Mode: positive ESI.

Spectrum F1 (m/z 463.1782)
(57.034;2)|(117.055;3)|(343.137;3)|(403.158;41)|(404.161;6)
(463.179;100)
Likely formula C18H32O12 ([M+Na]+, ion C18H32NaO12+). Confidence 0.92. tR 3.5 min.
Fragment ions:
57.034: C3H5O+
117.055: C5H9O3+
343.137: C14H24NaO8+
403.158: C16H28NaO10+
463.179: C18H32NaO12+ precursor
Ranked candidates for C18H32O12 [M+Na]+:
CC(=O)OCC(O)COCC(COCC(O)COC(C)=O)OCC(O)COC(C)=O (in silico) (12%)
CC(=O)OCC(CO)OCC(COC(CO)COC(C)=O)OC(CO)COC(C)=O (in silico) (3%)
not listed (85%)

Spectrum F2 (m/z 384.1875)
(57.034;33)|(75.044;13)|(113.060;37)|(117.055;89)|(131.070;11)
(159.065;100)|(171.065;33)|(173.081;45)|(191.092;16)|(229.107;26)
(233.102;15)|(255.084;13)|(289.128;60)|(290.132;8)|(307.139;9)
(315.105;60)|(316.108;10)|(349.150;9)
Likely formula C15H26O10 ([M+NH4]+, ion C15H30NO10+). Class: Glycerolipids. Confidence 0.99. tR 3.5 min.
Fragment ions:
57.034: C3H5O+
75.044: C3H7O2+
113.060: C6H9O2+
117.055: C5H9O3+
131.070: C6H11O3+
159.065: C7H11O4+
171.065: C8H11O4+
173.081: C8H13O4+
191.092: C8H15O5+
233.102: C10H17O6+
289.128: C13H21O7+
307.139: C13H23O8+
349.150: C15H25O9+
Ranked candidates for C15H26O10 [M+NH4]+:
CC(=O)OCC(COCC(COCC(O)CO)OC(C)=O)OC(C)=O (in silico) (7%)
CC(=O)OCC(O)COCC(COCC(O)COC(C)=O)OC(C)=O (5%)
not listed (88%)

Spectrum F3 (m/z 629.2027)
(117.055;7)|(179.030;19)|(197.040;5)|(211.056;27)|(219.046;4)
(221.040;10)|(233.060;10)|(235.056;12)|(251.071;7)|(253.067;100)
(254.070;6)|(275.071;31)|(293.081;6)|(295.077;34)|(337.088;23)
Not annotated. tR 3.5 min.

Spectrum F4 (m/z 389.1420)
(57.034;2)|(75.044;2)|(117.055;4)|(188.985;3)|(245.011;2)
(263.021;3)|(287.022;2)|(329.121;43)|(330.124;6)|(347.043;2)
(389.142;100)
Likely formula C15H26O10 ([M+Na]+, ion C15H26NaO10+). Confidence 0.95. tR 3.5 min.
Fragment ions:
57.034: C3H5O+
75.044: C3H7O2+
117.055: C5H9O3+
329.121: C13H22NaO8+
389.142: C15H26NaO10+ precursor
Ranked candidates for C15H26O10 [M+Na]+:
CC(=O)OCC(O)COCC(COCC(O)COC(C)=O)OC(C)=O (19%)
CC(=O)OCC(COCC(COCC(O)CO)OC(C)=O)OC(C)=O (in silico) (13%)
CC(=O)OCC(CO)OCC(CO)OCC(COC(C)=O)OC(C)=O (6%)
not listed (62%)

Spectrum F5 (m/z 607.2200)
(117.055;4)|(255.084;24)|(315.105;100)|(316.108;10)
Likely formula C12H20O8 ([2M+Na]+, ion C24H40NaO16+). Class: Glycerolipids. Another ion of the same compound would help confirm this. Confidence 0.91. tR 3.5 min.
Fragment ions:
117.055: C5H9O3+
255.084: C10H16NaO6+
315.105: C12H20NaO8+

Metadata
Source: Baboon
MS platform: Q Exactive
Preparation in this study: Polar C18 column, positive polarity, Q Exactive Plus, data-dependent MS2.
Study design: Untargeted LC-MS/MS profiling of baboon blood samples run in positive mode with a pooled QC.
This injection: material: blood; method: Polar C18, positive polarity, Q Exactive Plus, ddMS2
Study: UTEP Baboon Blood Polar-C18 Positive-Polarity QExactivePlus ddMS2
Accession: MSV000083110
